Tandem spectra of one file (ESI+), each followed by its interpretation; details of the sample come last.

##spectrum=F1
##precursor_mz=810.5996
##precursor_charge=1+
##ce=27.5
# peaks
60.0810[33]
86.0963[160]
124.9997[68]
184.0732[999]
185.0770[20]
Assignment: phosphatidylcholine; PC 38:4; C46H84NO8P; [M+H]+. Sum composition; the individual chains are not resolved.
Peak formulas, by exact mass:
  86.0963 C5H12N+
  124.9997 C2H6O4P+

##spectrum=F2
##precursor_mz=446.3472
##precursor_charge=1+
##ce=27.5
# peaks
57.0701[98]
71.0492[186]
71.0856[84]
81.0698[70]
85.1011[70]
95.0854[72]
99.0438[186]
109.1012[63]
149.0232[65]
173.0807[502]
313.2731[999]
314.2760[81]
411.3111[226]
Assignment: Composition C24H48NO6+; not identified further. Estimated probability 1.00.
Peak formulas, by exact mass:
  57.0701 C4H9+
  71.0492 C4H7O+
  71.0856 C5H11+
  81.0698 C6H9+
  85.1011 C6H13+
  95.0854 C7H11+
  99.0438 C5H7O2+
  109.1012 C8H13+
  149.0232 C8H5O3+
  173.0807 C8H13O4+
  313.2731 C19H37O3+ (loss of C5H11NO3)
  411.3111 C24H43O5+ (loss of H2O + NH3)

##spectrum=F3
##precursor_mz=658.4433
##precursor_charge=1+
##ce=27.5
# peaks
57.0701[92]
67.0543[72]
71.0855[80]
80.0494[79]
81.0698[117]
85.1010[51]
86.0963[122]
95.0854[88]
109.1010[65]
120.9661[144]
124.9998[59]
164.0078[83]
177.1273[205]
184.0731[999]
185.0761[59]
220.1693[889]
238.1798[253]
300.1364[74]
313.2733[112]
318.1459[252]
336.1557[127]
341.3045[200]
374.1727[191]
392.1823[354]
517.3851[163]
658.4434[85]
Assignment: Ion formula probably C35H65NO8P+. Likely class: Glycerophospholipids. Estimated probability 0.64.
Peak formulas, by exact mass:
  57.0701 C4H9+
  67.0543 C5H7+
  71.0855 C5H11+
  80.0494 C5H6N+
  81.0698 C6H9+
  85.1010 C6H13+
  86.0963 C5H12N+
  95.0854 C7H11+
  109.1010 C8H13+
  124.9998 C2H6O4P+
  177.1273 C12H17O+
  220.1693 C14H22NO+
  238.1798 C14H24NO2+
  300.1364 C14H23NO4P+
  313.2733 C19H37O3+
  318.1459 C14H25NO5P+
  336.1557 C14H27NO6P+
  341.3045 C21H41O3+
  374.1727 C17H29NO6P+
  392.1823 C17H31NO7P+
  658.4434 precursor

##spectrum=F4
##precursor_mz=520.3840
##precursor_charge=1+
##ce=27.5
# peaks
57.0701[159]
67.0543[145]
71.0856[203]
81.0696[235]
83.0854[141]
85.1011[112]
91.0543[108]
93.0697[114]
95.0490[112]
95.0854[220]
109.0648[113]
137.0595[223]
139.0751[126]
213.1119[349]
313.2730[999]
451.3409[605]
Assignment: Formula only (level 4): ion C27H54NO8+; adduct uncertain.
Peak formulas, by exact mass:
  57.0701 C4H9+
  67.0543 C5H7+
  71.0856 C5H11+
  81.0696 C6H9+
  83.0854 C6H11+
  85.1011 C6H13+
  91.0543 C7H7+
  93.0697 C7H9+
  95.0490 C6H7O+
  95.0854 C7H11+
  109.0648 C7H9O+
  137.0595 C8H9O2+
  139.0751 C8H11O2+
  213.1119 C11H17O4+
  313.2730 C19H37O3+

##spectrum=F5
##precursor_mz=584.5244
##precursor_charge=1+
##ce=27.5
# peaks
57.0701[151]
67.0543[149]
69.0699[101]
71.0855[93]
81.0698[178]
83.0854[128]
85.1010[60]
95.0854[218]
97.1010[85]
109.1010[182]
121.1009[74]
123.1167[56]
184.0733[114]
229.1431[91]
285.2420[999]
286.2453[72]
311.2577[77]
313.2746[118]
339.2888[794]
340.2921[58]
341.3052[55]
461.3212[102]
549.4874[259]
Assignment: DG 14:0_18:1, C35H66O5, [M+NH4]+; diacylglycerol by its class-specific fragments. Double-bond positions are not determined.
Peak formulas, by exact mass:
  57.0701 C4H9+
  67.0543 C5H7+
  69.0699 C5H9+
  71.0855 C5H11+
  81.0698 C6H9+
  83.0854 C6H11+
  85.1010 C6H13+
  95.0854 C7H11+
  97.1010 C7H13+
  109.1010 C8H13+
  229.1431 C12H21O4+
  285.2420 C17H33O3+
  311.2577 C19H35O3+
  339.2888 C21H39O3+
  341.3052 C21H41O3+
  549.4874 C35H65O4+ (loss of H2O + NH3)

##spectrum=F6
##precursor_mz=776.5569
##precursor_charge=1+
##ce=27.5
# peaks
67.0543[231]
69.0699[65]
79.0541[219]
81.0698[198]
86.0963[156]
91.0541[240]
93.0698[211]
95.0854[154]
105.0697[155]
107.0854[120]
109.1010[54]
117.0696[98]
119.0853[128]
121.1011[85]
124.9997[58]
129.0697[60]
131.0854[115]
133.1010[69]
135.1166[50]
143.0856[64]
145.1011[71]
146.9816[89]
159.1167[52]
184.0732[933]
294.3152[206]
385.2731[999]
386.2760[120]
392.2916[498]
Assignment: Composition C45H79NO7P+; not identified further. Likely class: Glycerophospholipids. Estimated probability 1.00.
Peak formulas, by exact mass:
  67.0543 C5H7+
  69.0699 C5H9+
  79.0541 C6H7+
  81.0698 C6H9+
  86.0963 C5H12N+
  91.0541 C7H7+
  93.0698 C7H9+
  95.0854 C7H11+
  105.0697 C8H9+
  107.0854 C8H11+
  109.1010 C8H13+
  117.0696 C9H9+
  119.0853 C9H11+
  124.9997 C2H6O4P+
  129.0697 C10H9+
  131.0854 C10H11+
  133.1010 C10H13+
  135.1166 C10H15+
  143.0856 C11H11+
  145.1011 C11H13+
  159.1167 C12H15+
  294.3152 C20H40N+
  385.2731 C25H37O3+
  392.2916 C20H43NO4P+

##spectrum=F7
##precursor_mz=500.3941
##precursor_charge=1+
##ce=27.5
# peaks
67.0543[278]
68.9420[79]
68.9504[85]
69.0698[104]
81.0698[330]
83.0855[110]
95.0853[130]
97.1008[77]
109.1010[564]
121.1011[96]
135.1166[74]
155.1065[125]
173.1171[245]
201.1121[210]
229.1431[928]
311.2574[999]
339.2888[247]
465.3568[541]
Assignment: Composition C28H54NO6+; not identified further. Likely class: Glycerolipids. Estimated probability 0.97.
Peak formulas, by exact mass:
  67.0543 C5H7+
  69.0698 C5H9+
  81.0698 C6H9+
  83.0855 C6H11+
  95.0853 C7H11+
  97.1008 C7H13+
  109.1010 C8H13+
  135.1166 C10H15+
  155.1065 C9H15O2+
  173.1171 C9H17O3+
  201.1121 C10H17O4+
  229.1431 C12H21O4+
  311.2574 C19H35O3+ (loss of C9H19NO3)
  339.2888 C21H39O3+ (loss of C7H15NO3)
  465.3568 C28H49O5+ (loss of H2O + NH3)

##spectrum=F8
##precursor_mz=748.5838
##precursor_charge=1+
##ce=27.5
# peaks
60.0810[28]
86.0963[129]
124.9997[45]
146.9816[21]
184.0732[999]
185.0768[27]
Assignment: C41H83NO8P+; most likely C41H82NO8P as [M+H]+. No structure assigned. Likely class: Glycerophospholipids. Estimated probability 0.99.
Peak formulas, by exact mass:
  86.0963 C5H12N+
  124.9997 C2H6O4P+

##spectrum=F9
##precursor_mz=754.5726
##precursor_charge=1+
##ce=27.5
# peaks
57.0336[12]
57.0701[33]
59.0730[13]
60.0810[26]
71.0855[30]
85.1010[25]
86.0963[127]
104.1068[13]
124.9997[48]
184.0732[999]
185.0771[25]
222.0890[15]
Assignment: Ion formula probably C43H81NO7P+. Estimated probability 0.66.
Peak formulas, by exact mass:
  86.0963 C5H12N+
  124.9997 C2H6O4P+

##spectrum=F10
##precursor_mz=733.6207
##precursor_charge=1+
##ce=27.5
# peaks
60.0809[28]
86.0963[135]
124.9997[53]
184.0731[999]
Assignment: C41H86N2O6P+; most likely C41H85N2O6P as [M+H]+. No structure assigned. Likely class: Sphingolipids. Estimated probability 0.91.
Peak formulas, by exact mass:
  86.0963 C5H12N+
  124.9997 C2H6O4P+

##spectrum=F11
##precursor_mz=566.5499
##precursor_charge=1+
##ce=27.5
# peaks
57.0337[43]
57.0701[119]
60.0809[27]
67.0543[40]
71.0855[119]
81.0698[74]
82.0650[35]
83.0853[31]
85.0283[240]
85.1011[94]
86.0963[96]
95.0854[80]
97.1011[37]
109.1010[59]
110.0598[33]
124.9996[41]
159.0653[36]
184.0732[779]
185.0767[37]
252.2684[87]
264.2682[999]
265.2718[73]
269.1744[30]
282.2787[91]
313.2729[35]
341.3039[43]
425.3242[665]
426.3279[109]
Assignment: Lipid: Cer 18:1;O2/18:0 (C36H71NO3, [M+H]+).
Peak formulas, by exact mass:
  57.0337 C3H5O+
  57.0701 C4H9+
  67.0543 C5H7+
  71.0855 C5H11+
  81.0698 C6H9+
  85.0283 C4H5O2+
  85.1011 C6H13+
  95.0854 C7H11+
  109.1010 C8H13+
  252.2684 C17H34N+
  264.2682 C18H34N+
  282.2787 C18H36NO+
  341.3039 C21H41O3+

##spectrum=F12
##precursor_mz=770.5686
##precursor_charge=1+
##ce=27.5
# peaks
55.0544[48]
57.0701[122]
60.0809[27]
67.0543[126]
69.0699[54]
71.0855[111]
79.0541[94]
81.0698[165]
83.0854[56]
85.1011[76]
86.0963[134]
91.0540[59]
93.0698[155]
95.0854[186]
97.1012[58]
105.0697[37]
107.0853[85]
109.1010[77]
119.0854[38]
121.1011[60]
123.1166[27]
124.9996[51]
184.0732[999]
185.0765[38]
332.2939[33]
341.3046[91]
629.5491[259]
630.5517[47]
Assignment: Composition C43H81NO8P+; not identified further. Likely class: Glycerophospholipids. Estimated probability 0.99.
Peak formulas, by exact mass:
  55.0544 C4H7+
  57.0701 C4H9+
  67.0543 C5H7+
  69.0699 C5H9+
  71.0855 C5H11+
  79.0541 C6H7+
  81.0698 C6H9+
  83.0854 C6H11+
  85.1011 C6H13+
  86.0963 C5H12N+
  91.0540 C7H7+
  93.0698 C7H9+
  95.0854 C7H11+
  97.1012 C7H13+
  107.0853 C8H11+
  109.1010 C8H13+
  124.9996 C2H6O4P+
  341.3046 C21H41O3+
  629.5491 C41H73O4+ (loss of C2H8NO4P)

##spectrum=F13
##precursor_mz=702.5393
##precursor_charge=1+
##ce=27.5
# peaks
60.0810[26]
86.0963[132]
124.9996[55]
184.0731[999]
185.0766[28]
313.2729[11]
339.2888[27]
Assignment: Ion formula probably C39H77NO7P+.
Peak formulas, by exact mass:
  86.0963 C5H12N+
  124.9996 C2H6O4P+

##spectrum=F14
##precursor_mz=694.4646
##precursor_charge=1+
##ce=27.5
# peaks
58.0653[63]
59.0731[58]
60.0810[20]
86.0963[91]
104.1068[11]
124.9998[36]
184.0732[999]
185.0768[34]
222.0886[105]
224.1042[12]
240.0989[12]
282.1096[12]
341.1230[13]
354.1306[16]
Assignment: [M]+ of PC 27:1;O2, C35H69NO10P. Estimated probability 0.90.
Peak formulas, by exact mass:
  58.0653 C3H8N+
  86.0963 C5H12N+
  222.0886 C8H17NO4P+

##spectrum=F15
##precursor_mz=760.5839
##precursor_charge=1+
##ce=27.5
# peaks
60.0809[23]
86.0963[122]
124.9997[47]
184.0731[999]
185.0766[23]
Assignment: PC 34:1, C42H82NO8P, [M+H]+; phosphatidylcholine by its class-specific fragments. Sum composition; the individual chains are not resolved.
Peak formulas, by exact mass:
  86.0963 C5H12N+
  124.9997 C2H6O4P+

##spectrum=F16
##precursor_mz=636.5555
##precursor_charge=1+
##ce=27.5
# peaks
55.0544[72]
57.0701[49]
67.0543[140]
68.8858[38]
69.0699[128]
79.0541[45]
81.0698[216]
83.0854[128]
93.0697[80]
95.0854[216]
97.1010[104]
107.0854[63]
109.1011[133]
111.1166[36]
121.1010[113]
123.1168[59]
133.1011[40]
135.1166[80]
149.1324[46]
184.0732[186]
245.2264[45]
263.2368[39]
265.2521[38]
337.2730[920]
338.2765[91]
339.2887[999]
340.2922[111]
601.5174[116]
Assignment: DG 18:1_18:2, C39H70O5, [M+NH4]+; diacylglycerol by its class-specific fragments. Double-bond positions are not determined.
Peak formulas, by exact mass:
  55.0544 C4H7+
  57.0701 C4H9+
  67.0543 C5H7+
  69.0699 C5H9+
  79.0541 C6H7+
  81.0698 C6H9+
  83.0854 C6H11+
  93.0697 C7H9+
  95.0854 C7H11+
  97.1010 C7H13+
  107.0854 C8H11+
  109.1011 C8H13+
  135.1166 C10H15+
  149.1324 C11H17+
  245.2264 C18H29+
  337.2730 C21H37O3+
  339.2887 C21H39O3+
  601.5174 C39H69O4+ (loss of H2O + NH3)

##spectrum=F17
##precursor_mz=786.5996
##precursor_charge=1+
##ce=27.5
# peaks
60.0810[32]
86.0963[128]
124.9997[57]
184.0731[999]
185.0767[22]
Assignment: [M+H]+ of PC 36:2, C44H84NO8P (rule-based lipid annotation). Only the total of carbons and double bonds is known.
Peak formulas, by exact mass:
  86.0963 C5H12N+
  124.9997 C2H6O4P+

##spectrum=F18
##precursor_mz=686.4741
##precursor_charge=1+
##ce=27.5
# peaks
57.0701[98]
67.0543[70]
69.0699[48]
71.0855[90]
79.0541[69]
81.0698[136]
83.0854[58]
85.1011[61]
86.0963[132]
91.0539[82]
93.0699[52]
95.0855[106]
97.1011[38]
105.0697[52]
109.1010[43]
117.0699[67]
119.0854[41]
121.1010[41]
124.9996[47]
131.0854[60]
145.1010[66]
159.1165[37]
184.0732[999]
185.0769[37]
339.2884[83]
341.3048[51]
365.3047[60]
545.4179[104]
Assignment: Formula only (level 4): ion C37H69NO8P+; adduct uncertain.
Peak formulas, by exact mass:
  57.0701 C4H9+
  67.0543 C5H7+
  69.0699 C5H9+
  71.0855 C5H11+
  79.0541 C6H7+
  81.0698 C6H9+
  83.0854 C6H11+
  85.1011 C6H13+
  86.0963 C5H12N+
  91.0539 C7H7+
  93.0699 C7H9+
  95.0855 C7H11+
  105.0697 C8H9+
  109.1010 C8H13+
  117.0699 C9H9+
  119.0854 C9H11+
  124.9996 C2H6O4P+
  131.0854 C10H11+
  145.1010 C11H13+
  339.2884 C21H39O3+
  341.3048 C21H41O3+
  365.3047 C23H41O3+
  545.4179 C34H57O5+ (loss of C3H12NO3P)

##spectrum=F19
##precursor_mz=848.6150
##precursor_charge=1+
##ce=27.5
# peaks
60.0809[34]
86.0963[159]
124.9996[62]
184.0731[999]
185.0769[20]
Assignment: Composition C49H87NO8P+; not identified further. Likely class: Glycerophospholipids. Estimated probability 0.99.
Peak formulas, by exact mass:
  86.0963 C5H12N+
  124.9996 C2H6O4P+

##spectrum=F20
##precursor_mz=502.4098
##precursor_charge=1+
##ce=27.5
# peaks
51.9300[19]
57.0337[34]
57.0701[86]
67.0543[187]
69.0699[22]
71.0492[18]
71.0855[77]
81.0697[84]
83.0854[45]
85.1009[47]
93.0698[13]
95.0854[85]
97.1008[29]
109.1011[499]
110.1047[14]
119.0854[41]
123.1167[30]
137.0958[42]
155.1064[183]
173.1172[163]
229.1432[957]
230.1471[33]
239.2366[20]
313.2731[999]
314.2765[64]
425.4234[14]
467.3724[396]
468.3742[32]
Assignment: Ion formula probably C28H56NO6+.
Peak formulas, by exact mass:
  57.0701 C4H9+
  67.0543 C5H7+
  71.0855 C5H11+
  81.0697 C6H9+
  83.0854 C6H11+
  85.1009 C6H13+
  95.0854 C7H11+
  109.1011 C8H13+
  119.0854 C9H11+
  137.0958 C9H13O+
  155.1064 C9H15O2+
  173.1172 C9H17O3+
  229.1432 C12H21O4+
  313.2731 C19H37O3+ (loss of C9H19NO3)
  467.3724 C28H51O5+ (loss of H2O + NH3)

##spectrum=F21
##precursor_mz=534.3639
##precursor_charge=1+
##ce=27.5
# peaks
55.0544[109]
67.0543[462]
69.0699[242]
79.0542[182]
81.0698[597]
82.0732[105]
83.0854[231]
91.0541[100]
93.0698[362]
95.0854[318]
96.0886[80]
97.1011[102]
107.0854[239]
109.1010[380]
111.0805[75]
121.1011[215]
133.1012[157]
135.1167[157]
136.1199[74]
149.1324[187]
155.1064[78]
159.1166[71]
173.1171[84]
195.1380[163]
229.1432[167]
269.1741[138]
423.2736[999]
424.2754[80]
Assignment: C27H52NO9+; most likely C27H48O9 as [M+NH4]+. No structure assigned. Estimated probability 0.97.
Peak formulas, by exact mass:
  55.0544 C4H7+
  67.0543 C5H7+
  69.0699 C5H9+
  79.0542 C6H7+
  81.0698 C6H9+
  83.0854 C6H11+
  91.0541 C7H7+
  93.0698 C7H9+
  95.0854 C7H11+
  97.1011 C7H13+
  107.0854 C8H11+
  109.1010 C8H13+
  111.0805 C7H11O+
  133.1012 C10H13+
  135.1167 C10H15+
  149.1324 C11H17+
  155.1064 C9H15O2+
  159.1166 C12H15+
  173.1171 C9H17O3+
  195.1380 C12H19O2+
  229.1432 C12H21O4+
  269.1741 C15H25O4+
  423.2736 C24H39O6+ (loss of C3H13NO3)

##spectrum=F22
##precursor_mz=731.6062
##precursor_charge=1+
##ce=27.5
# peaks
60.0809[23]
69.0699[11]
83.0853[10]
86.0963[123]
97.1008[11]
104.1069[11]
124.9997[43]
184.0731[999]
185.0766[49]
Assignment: [M+H]+ of SM 36:1;O2, C41H83N2O6P (rule-based lipid annotation). Sum composition; the individual chains are not resolved.
Peak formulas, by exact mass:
  86.0963 C5H12N+
  124.9997 C2H6O4P+
